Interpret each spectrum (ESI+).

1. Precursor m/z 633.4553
71.0862 : 3 "C5H11+"; 73.0291 : 4 "C3H5O2+"; 73.0655 : 2 "C4H9O+"; 81.0705 : 3 "C6H9+"; 83.0861 : 2; 85.1018 : 2; 87.0446 : 5 "C4H7O2+"; 89.0603 : 31 "C4H9O2+"; 95.0860 : 3 "C7H11+"; 97.1017 : 1; 109.1015 : 1; 117.0914 : 2; 133.0860 : 16 "C6H13O3+"; 144.0770 : 2; 166.0901 : 2; 175.0954 : 1; 177.1124 : 5 "C8H17O4+"; 188.1033 : 3; 210.1163 : 2; 221.1386 : 1; 283.1780 : 2; 283.2631 : 52 "C18H35O2+"; 284.2666 : 8; 377.2155 : 1; 633.4549 : 100 "C32H66NaO10+ (precursor)"
Interpretation: Ion C32H66NaO10+, likely [M+Na]+ of C32H66O10; structure open. Class: Organooxygen compounds. Another ion of the same compound would help confirm this. Confidence 0.92. RT 854 s.

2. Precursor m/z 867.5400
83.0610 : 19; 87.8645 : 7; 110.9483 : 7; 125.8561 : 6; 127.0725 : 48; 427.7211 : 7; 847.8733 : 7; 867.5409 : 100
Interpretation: Not annotated. RT 865 s.

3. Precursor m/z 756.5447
71.0862 : 3; 73.0292 : 3; 81.0705 : 3; 83.0862 : 2; 87.0446 : 63 "C4H7O2+"; 89.0603 : 5 "C4H9O2+"; 93.0704 : 2; 95.0860 : 5 "C7H11+"; 97.1018 : 2; 99.0446 : 2; 107.0859 : 12 "C8H11+"; 109.1013 : 3; 121.1015 : 3; 123.0807 : 4; 125.0963 : 7 "C8H13O+"; 131.0704 : 5 "C6H11O3+"; 133.0861 : 2; 149.0962 : 4; 153.0910 : 5 "C9H13O2+"; 167.1067 : 5 "C10H15O2+"; 185.1176 : 5 "C10H17O3+"; 283.2631 : 100 "C18H35O2+"; 284.2664 : 2
Interpretation: Ion C38H78NO13+, likely [M+NH4]+ of C38H74O13; structure open. Confidence 0.93. RT 876 s.
Ranked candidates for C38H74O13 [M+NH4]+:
- CCCCCCCCCCCCCCCC(=O)OCCOCCOCCOCCOCCOCCOCCOCCOCCOCCC(=O)OC: 0.43
- CCCCCCCCCCCCCCCC(=O)OCCOCCOCCOCCOCCOCCOCCOCCOCCOCCOC(C)=O: 0.12
- something else: 0.45

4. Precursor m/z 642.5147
71.0862 : 25 "C5H11+"; 73.0655 : 5 "C4H9O+"; 83.0861 : 3 "C6H11+"; 85.1018 : 18 "C6H13+"; 87.0446 : 8 "C4H7O2+"; 89.0602 : 100 "C4H9O2+"; 97.1016 : 4 "C7H13+"; 107.0706 : 3 "C4H11O3+"; 117.0912 : 5 "C6H13O2+"; 133.0860 : 49 "C6H13O3+"; 177.1122 : 13 "C8H17O4+"; 211.2420 : 3 "C15H31+"; 221.1383 : 2 "C10H21O5+"; 415.2534 : 3 "C18H39O10+"
Interpretation: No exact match. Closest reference: Polidocanol, CCCCCCCCCCCCOCCOCCOCCOCCOCCOCCOCCOCCOCCO ([M+NH4]+ 600.4681), shifted by +42.0470 (+C3H6). Likely C33H68O10, observed as [M+NH4]+. Likely change: C3H6 more (longer chain). The link is tentative. RT 878 s.

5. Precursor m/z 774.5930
71.0862 : 24 "C5H11+"; 73.0655 : 9 "C4H9O+"; 83.0861 : 5 "C6H11+"; 85.1017 : 18 "C6H13+"; 87.0446 : 12 "C4H7O2+"; 89.0602 : 100 "C4H9O2+"; 97.1016 : 5 "C7H13+"; 107.0706 : 3; 111.1171 : 3; 117.0912 : 9 "C6H13O2+"; 131.0703 : 2; 133.0860 : 41 "C6H13O3+"; 177.1122 : 11 "C8H17O4+"
Interpretation: Ion C39H84NO13+, likely [M+NH4]+ of C39H80O13; structure open. Class: Organooxygen compounds. Confidence 0.98. RT 879 s.
Ranked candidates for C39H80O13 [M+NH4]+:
- CCCCCCCCCCCCCCCOCCOCCOCCOCCOCCOCCOCCOCCOCCOCCOCCOCCO: 0.49
- something else: 0.51

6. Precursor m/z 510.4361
71.0862 : 20 "C5H11+"; 73.0655 : 4 "C4H9O+"; 83.0862 : 4 "C6H11+"; 85.1017 : 17 "C6H13+"; 87.0446 : 2; 89.0602 : 100; 97.1016 : 5 "C7H13+"; 111.1172 : 3; 117.0913 : 3; 133.0860 : 43; 177.1122 : 14; 195.1226 : 2; 239.1490 : 2; 283.1750 : 11 "C12H27O7+"; 299.2943 : 4; 493.4101 : 10 "C27H57O7+ loss of NH3"
Interpretation: Ion C27H60NO7+, likely [M+NH4]+ of C27H56O7; structure open. Class: Organooxygen compounds. Confidence 0.98. RT 883 s.
Ranked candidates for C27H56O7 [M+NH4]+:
- CCCCCCCCCCCCCCCOCCOCCOCCOCCOCCOCCO: 0.50
- something else: 0.50

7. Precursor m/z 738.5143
79.0549 : 7 "C6H7+"; 81.0705 : 11 "C6H9+"; 83.0862 : 8 "C6H11+"; 89.0603 : 8; 93.0704 : 11 "C7H9+"; 95.0860 : 11 "C7H11+"; 97.1016 : 7 "C7H13+"; 107.0859 : 100 "C8H11+"; 109.0652 : 8 "C7H9O+"; 109.1015 : 12 "C8H13+"; 111.0807 : 6 "C7H11O+"; 119.0857 : 7 "C9H11+"; 121.1013 : 9 "C9H13+"; 123.0806 : 26 "C8H11O+"; 125.0963 : 81 "C8H13O+"; 133.1011 : 6 "C10H13+"; 135.0805 : 17 "C9H11O+"; 139.1118 : 6 "C9H15O+"; 149.0962 : 50 "C10H13O+"; 153.0910 : 45 "C9H13O2+"; 159.1169 : 8 "C12H15+"; 167.1067 : 17 "C10H15O2+"; 177.1273 : 7 "C12H17O+"; 185.1172 : 55 "C10H17O3+"; 247.1692 : 9 "C16H23O2+"; 311.2944 : 60 "C20H39O2+"; 461.3262 : 11 "C28H45O5+"; 671.4504 : 16
Interpretation: Ion C41H72NO10+, likely [M+NH4]+ of C41H68O10; structure open. Confidence 0.96. RT 900 s.

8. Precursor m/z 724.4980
81.0705 : 13 "C6H9+"; 83.0861 : 8 "C6H11+"; 93.0704 : 15 "C7H9+"; 95.0860 : 15 "C7H11+"; 105.0703 : 8 "C8H9+"; 107.0859 : 81 "C8H11+"; 109.0651 : 14 "C7H9O+"; 109.1016 : 19 "C8H13+"; 119.0857 : 11 "C9H11+"; 121.1014 : 13 "C9H13+"; 123.0806 : 34 "C8H11O+"; 125.0963 : 100 "C8H13O+"; 131.0856 : 8 "C10H11+"; 133.1013 : 15 "C10H13+"; 135.0806 : 19 "C9H11O+"; 137.0962 : 10 "C9H13O+"; 149.0961 : 76 "C10H13O+"; 153.0910 : 36 "C9H13O2+"; 159.1169 : 9 "C12H15+"; 161.1325 : 8 "C12H17+"; 163.1117 : 9 "C11H15O+"; 171.1015 : 15 "C9H15O3+"; 177.1274 : 8 "C12H17O+"; 247.1693 : 13 "C16H23O2+"; 311.2946 : 8 "C20H39O2+"; 461.3262 : 11 "C28H45O5+"; 639.4255 : 8 "C39H59O7+ loss of CH11NO3"; 657.4362 : 20 "C39H61O8+ loss of CH9NO2"
Interpretation: Ion C40H70NO10+, likely [M+NH4]+ of C40H66O10; structure open. Confidence 0.98. RT 906 s.
Ranked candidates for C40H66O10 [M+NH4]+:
- COC1CC(CC2CCC(C)C(C(C)C(=O)O)O2)OC2(OC(C)(C3CCC(C)(C4OC(C5OC(C=O)C(C)CC5C)CC4C)O3)CC2C)C1C: 0.45
- something else: 0.55

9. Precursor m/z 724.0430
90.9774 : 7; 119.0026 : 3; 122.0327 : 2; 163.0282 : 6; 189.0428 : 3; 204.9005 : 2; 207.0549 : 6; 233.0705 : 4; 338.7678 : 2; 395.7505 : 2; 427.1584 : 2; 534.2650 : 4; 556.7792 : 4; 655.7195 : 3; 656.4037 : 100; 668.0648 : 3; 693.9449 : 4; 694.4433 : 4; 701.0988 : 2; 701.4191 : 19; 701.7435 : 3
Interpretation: No annotation. RT 929 s.

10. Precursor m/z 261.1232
70.0658 : 77 "C4H8N+ loss of C10H9NO3"; 86.0971 : 14 "C5H12N+ loss of C9H5NO3"; 91.0549 : 11 "C7H7+ loss of C7H10N2O3"; 93.0703 : 3; 98.0606 : 23 "C5H8NO+ loss of C9H9NO2"; 105.0703 : 3; 107.0496 : 36 "C7H7O+ loss of C7H10N2O2"; 113.0714 : 7 "C5H9N2O+ loss of C9H8O2"; 119.0493 : 7 "C8H7O+ loss of C6H10N2O2"; 120.0811 : 36 "C8H10N+ loss of C6H7NO3"; 136.0758 : 100 "C8H10NO+ loss of C6H7NO2"; 145.0760 : 4 "C9H9N2+ loss of C5H8O3"; 147.0443 : 7 "C9H7O2+ loss of C5H10N2O"; 149.0233 : 6 "C8H5O3+ loss of C6H12N2"; 154.0738 : 9; 155.0816 : 13 "C7H11N2O2+ loss of C7H6O"; 170.0598 : 12 "C11H8NO+ loss of C3H9NO2"; 188.0707 : 14 "C11H10NO2+ loss of C3H7NO"; 188.1074 : 5 "C12H14NO+ loss of C2H3NO2"; 188.1438 : 6; 197.1288 : 10; 216.1383 : 4; 219.0654 : 4; 220.0223 : 4; 233.1289 : 8 "C13H17N2O2+ loss of CO"; 233.1646 : 5; 243.0652 : 3; 261.1244 : 86 "C14H17N2O3+ (precursor)"
Interpretation: [M+H]+ of C14H16N2O3: cyclo(tyrosyl-prolyl), O=C1NC(Cc2ccc(O)cc2)C(=O)N2CCCC12, or an isomer much like it. Class: Carboxylic acids and derivatives. Confidence 0.96. RT 945 s.
Ranked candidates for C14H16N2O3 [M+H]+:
- cyclo(tyrosyl-prolyl), O=C1NC(Cc2ccc(O)cc2)C(=O)N2CCCC12: 0.48
- something else: 0.52

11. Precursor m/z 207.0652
81.0342 : 18 "C5H5O+ loss of C6H6O3"; 91.0548 : 77 "C7H7+ loss of C4H4O4"; 95.0133 : 23 "C5H3O2+ loss of C6H8O2"; 105.0702 : 18 "C8H9+ loss of C3H2O4"; 109.0290 : 18 "C6H5O2+ loss of C5H6O2"; 115.9643 : 76; 116.9724 : 10; 119.0494 : 94 "C8H7O+ loss of C3H4O3"; 119.0854 : 10 "C9H11+ loss of C2O4"; 121.0286 : 10 "C7H5O2+ loss of C4H6O2"; 133.0649 : 19 "C9H9O+ loss of C2H2O3"; 133.9747 : 30; 137.0596 : 12 "C8H9O2+ loss of C3H2O2"; 139.0024 : 17; 143.0014 : 15; 147.0441 : 90 "C9H7O2+ loss of C2H4O2"; 149.0231 : 9 "C8H5O3+ loss of C3H6O"; 161.0123 : 65; 161.0594 : 19 "C10H9O2+ loss of CH2O2"; 161.0709 : 9; 175.0391 : 79 "C10H7O3+ loss of CH4O"; 179.0213 : 11; 179.0701 : 16 "C10H11O3+ loss of CO"; 179.1185 : 13; 184.0016 : 11; 189.0537 : 14; 192.0418 : 25 "C10H8O4+•"; 207.0651 : 100 "C11H11O4+ (precursor)"
Interpretation: Ion formula C11H11O4+; adduct and structure open. Confidence 1.00. RT 946 s.

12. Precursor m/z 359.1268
84.0449 : 3; 86.0970 : 25 "C5H12N+"; 112.0219 : 26 "C5H6NS+"; 116.0708 : 2; 120.0810 : 3; 124.0393 : 3; 140.0165 : 30 "C6H6NOS+"; 148.0605 : 3; 158.0271 : 20 "C6H8NO2S+"; 172.0784 : 2; 186.0221 : 76 "C7H8NO3S+ loss of C8H15NO3"; 214.0170 : 22 "C8H8NO4S+ loss of C7H15NO2"; 231.0431 : 4 "C8H11N2O4S+ loss of C7H12O2"; 253.1006 : 25 "C12H17N2O2S+ loss of C3H6O4"; 299.1060 : 100 "C13H19N2O4S+ loss of C2H4O2"; 313.1194 : 3; 327.1010 : 2; 359.1256 : 4 "C15H23N2O6S+ (precursor)"
Interpretation: Ion C15H23N2O6S+, likely [M+H]+ of C15H22N2O6S; structure open. Class: Carboxylic acids and derivatives. Confidence 0.90. RT 948 s.

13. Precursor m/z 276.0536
84.0450 : 4; 86.0968 : 3; 94.0293 : 2; 112.0396 : 9 "C5H6NO2+ loss of C5H8O4S"; 124.0219 : 4 "C6H6NS+ loss of C4H8O6"; 126.0552 : 3; 130.0499 : 4; 138.0551 : 2; 159.0918 : 3; 160.0959 : 7; 170.0270 : 6 "C7H8NO2S+ loss of C3H6O4"; 172.0605 : 21 "C7H10NO4+ loss of C3H4O2S"; 184.0428 : 13 "C8H10NO2S+ loss of C2H4O4"; 185.0794 : 7; 186.0745 : 2; 203.0895 : 8; 216.0328 : 6 "C8H10NO4S+ loss of C2H4O2"; 216.1231 : 2; 230.0482 : 100 "C9H12NO4S+ loss of CH2O2"; 276.0529 : 6 "C10H14NO6S+ (precursor)"
Interpretation: Ion C10H14NO6S+, likely [M+H]+ of C10H13NO6S; structure open. Class: Carboxylic acids and derivatives. Confidence 0.84. RT 950 s.

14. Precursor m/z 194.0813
70.0658 : 8 "C4H8N+ loss of C6H4O3"; 79.0549 : 15 "C6H7+ loss of C4H5NO3"; 81.0340 : 5 "C5H5O+ loss of C5H7NO2"; 82.0657 : 24 "C5H8N+ loss of C5H4O3"; 94.0656 : 30 "C6H8N+ loss of C4H4O3"; 95.0495 : 4 "C6H7O+ loss of C4H5NO2"; 96.0446 : 5 "C5H6NO+ loss of C5H6O2"; 98.0605 : 46 "C5H8NO+ loss of C5H4O2"; 106.0654 : 34 "C7H8N+ loss of C3H4O3"; 107.0496 : 11 "C7H7O+ loss of C3H5NO2"; 108.0448 : 20 "C6H6NO+ loss of C4H6O2"; 110.0605 : 16 "C6H8NO+ loss of C4H4O2"; 111.9689 : 6; 113.0599 : 5 "C6H9O2+ loss of C4H3NO"; 120.0809 : 6 "C8H10N+ loss of C2H2O3"; 121.0654 : 6 "C8H9O+ loss of C2H3NO2"; 126.0551 : 6 "C6H8NO2+ loss of C4H4O"; 134.0601 : 47 "C8H8NO+ loss of C2H4O2"; 135.0441 : 59 "C8H7O2+ loss of C2H5NO"; 136.0757 : 6 "C8H10NO+ loss of C2H2O2"; 138.0549 : 100 "C7H8NO2+ loss of C3H4O"; 148.0758 : 8 "C9H10NO+ loss of CH2O2"; 148.1120 : 47; 152.0707 : 7 "C8H10NO2+ loss of C2H2O"; 166.0859 : 15 "C9H12NO2+ loss of CO"; 176.0698 : 9; 176.1065 : 7; 194.0794 : 33 "C10H12NO3+ (precursor)"
Interpretation: Ion formula C10H12NO3+; adduct and structure open. Confidence 0.99. RT 954 s.

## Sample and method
Acquired on: Q Exactive
Sample metadata: extract: methanol; run type: medium control
Title: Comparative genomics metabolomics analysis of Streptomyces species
